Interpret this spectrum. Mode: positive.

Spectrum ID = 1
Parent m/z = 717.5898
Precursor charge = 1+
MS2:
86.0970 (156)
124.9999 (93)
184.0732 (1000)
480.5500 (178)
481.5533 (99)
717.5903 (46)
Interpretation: Lipid: SM 35:1;O2 (C40H81N2O6P, [M+H]+). Elutes at 857 s.
Annotated peaks: m/z 86.0970 C5H12N+; m/z 124.9999 C2H6O4P+; m/z 184.0732 C5H15NO4P+; m/z 717.5903 C40H82N2O6P+ (precursor)

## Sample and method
Organism: Homo sapiens
MS platform: Q-Exactive MS
Study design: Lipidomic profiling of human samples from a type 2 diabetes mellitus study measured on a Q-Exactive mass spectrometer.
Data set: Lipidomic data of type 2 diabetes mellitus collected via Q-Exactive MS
